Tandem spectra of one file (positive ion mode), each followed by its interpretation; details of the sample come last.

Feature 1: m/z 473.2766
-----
70.0651	100.0 [C4H8N+]
86.0964	32.3 [C5H12N+]
98.0601	7.5 [C5H8NO+]
116.0707	38.7 [C5H10NO2+]
120.0808	44.8 [C8H10N+]
183.1495	40.3 [C10H19N2O+]
211.1444	39.5 [C11H19N2O2+]
215.1390	5.6 [C10H19N2O3+]
217.1342	73.7 [C13H17N2O+]
245.1292	40.2 [C14H17N2O2+]
263.1395	29.4 [C14H19N2O3+]
358.2132	14.6 [C20H28N3O3+]
360.1923	12.4 [C19H26N3O4+]
473.2762	8.5 [C25H37N4O5+ precursor]
-----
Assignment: C25H37N4O5+; most likely C25H36N4O5 as [M+H]+. No structure assigned. Retention 4.7 min.
Chance of each structure for C25H36N4O5 [M+H]+: CC(C)CC(N)C(=O)N1CCCC1C(=O)NC(Cc1ccccc1)C(=O)N1CCCC1C(=O)O (in silico) (12%); CCC(C)C(N)C(=O)N1CCCC1C(=O)NC(Cc1ccccc1)C(=O)N1CCCC1C(=O)O (in silico) (6%); none of these (82%)

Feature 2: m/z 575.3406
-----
84.0442	4.5 [C4H6NO+]
84.0804	6.6 [C5H10N+]
86.0962	4.3 [C5H12N+]
100.0390	9.0 [C4H6NO2+]
102.0909	3.7
112.0387	3.1
161.1286	6.4 [C7H17N2O2+]
187.1074	2.8
201.1235	28.9 [C9H17N2O3+]
215.1029	100.0 [C9H15N2O4+]
243.1340	6.1 [C11H19N2O4+]
283.1293	3.2
361.2451	16.1 [C16H33N4O5+]
415.2207	5.1
-----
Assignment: C25H47N6O9+; most likely C25H46N6O9 as [M+H]+. No structure assigned. Retention 4.7 min.

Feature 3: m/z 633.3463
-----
80.0493	2.4
84.0443	4.9 [C4H6NO+]
84.0807	3.8
100.0393	10.0 [C4H6NO2+]
102.0913	2.6
112.0392	2.7
201.1234	23.5 [C9H17N2O3+]
215.1028	100.0 [C9H15N2O4+]
219.1341	11.9 [C9H19N2O4+]
283.1290	3.1
301.1399	4.1
415.2191	9.1
419.2502	15.4 [C18H35N4O7+]
-----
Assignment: C27H49N6O11+; most likely C27H48N6O11 as [M+H]+. No structure assigned. Retention 4.7 min.
Chance of each structure for C27H48N6O11 [M+H]+: O=C(O)CCC(=O)NCCCCCN(O)C(=O)CCC(=O)NCCCCCN(O)C(=O)CCC(=O)NCCCCC[N+](=O)[O-] (in silico) (14%); CC(=O)N(O)CCCNC(=O)CCC(=O)N(O)CCCCCNC(=O)CCC(=O)N(O)CCCCCNC(=O)CCC(=O)O (in silico) (3%); none of these (83%)

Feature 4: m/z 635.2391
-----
116.0705	6.3 [C5H10NO2+]
166.0498	8.7 [C8H8NO3+]
184.0605	17.0 [C8H10NO4+]
194.0446	5.4 [C9H8NO4+]
212.0554	92.0 [C9H10NO5+]
215.1028	4.8 [C9H15N2O4+]
217.1337	39.8 [C13H17N2O+]
276.0538	37.3 [C10H14NO6S+]
281.1135	5.0 [C13H17N2O5+]
345.1114	100.0
373.1064	43.2 [C15H21N2O7S+]
428.1815	29.6 [C22H26N3O6+]
492.1789	46.1
520.1736	13.5
-----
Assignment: C29H39N4O10S+; most likely C29H38N4O10S as [M+H]+. No structure assigned. Retention 4.7 min.

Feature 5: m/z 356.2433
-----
70.0651	9.4 [C4H8N+]
72.0807	5.3 [C4H10N+]
84.0807	100.0 [C5H10N+]
86.0964	15.0 [C5H12N+]
95.0492	6.7 [C6H7O+]
109.1012	14.8 [C8H13+]
110.1046	8.5
116.0707	12.8 [C5H10NO2+]
121.1013	5.6 [C9H13+]
122.1046	4.5
130.0864	11.7 [C6H12NO2+]
147.1138	4.5
192.1100	5.1
356.2435	8.8 [C19H34NO5+ precursor]
-----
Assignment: Ion formula probably C19H34NO5+. Retention 4.7 min.

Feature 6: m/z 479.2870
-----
70.0652	7.4 [C4H8N+]
72.0807	100.0 [C4H10N+]
86.0964	46.1 [C5H12N+]
120.0808	15.2 [C8H10N+]
142.1229	7.4 [C8H16NO+]
166.0870	13.0 [C9H12NO2+]
173.1291	16.6 [C8H17N2O2+]
187.1447	41.2 [C9H19N2O2+]
197.1292	24.8 [C10H17N2O2+]
201.1246	8.7
215.1399	21.7 [C10H19N2O3+]
231.1140	8.3
265.1559	29.2 [C14H21N2O3+]
296.1987	12.1
-----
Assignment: C24H39N4O6+; most likely C24H38N4O6 as [M+H]+. No structure assigned. Likely class: Polypeptides. Retention 4.7 min.

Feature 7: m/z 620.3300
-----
86.0963	10.5 [C5H12N+]
136.0757	100.0 [C8H10NO+]
185.0921	18.7 [C8H13N2O3+]
196.0604	7.8 [C9H10NO4+]
201.1230	4.7 [C9H17N2O3+]
213.0871	22.5 [C9H13N2O4+]
233.1288	5.6 [C13H17N2O2+]
249.1599	13.0 [C14H21N2O2+]
261.1236	3.4
277.1538	4.2
358.1405	4.2 [C18H20N3O5+]
376.1507	45.9 [C18H22N3O6+]
461.2403	4.4 [C23H33N4O6+]
489.2332	10.1 [C24H33N4O7+]
-----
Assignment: C30H46N5O9+; most likely C30H45N5O9 as [M+H]+. No structure assigned. Retention 4.8 min.

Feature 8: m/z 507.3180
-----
70.0651	12.9 [C4H8N+]
72.0807	40.6 [C4H10N+]
86.0964	59.0 [C5H12N+]
120.0809	13.5 [C8H10N+]
136.0758	100.0 [C8H10NO+]
159.1128	6.2 [C7H15N2O2+]
166.0864	5.9 [C9H12NO2+]
185.1654	55.9 [C10H21N2O+]
190.1231	6.6 [C12H16NO+]
213.1607	22.1 [C11H21N2O2+]
215.1399	9.3 [C10H19N2O3+]
249.1606	12.1 [C14H21N2O2+]
289.1570	6.5
295.1668	59.4
-----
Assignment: C26H43N4O6+; most likely C26H42N4O6 as [M+H]+. No structure assigned. Retention 4.7 min.

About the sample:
Organism or sample type: Streptomyces coelicolor
Mass spectrometer: Orbitrap ID-X
Sample metadata: extract: butanol; method: Orbitrap ID-X LC-MS/MS
Study: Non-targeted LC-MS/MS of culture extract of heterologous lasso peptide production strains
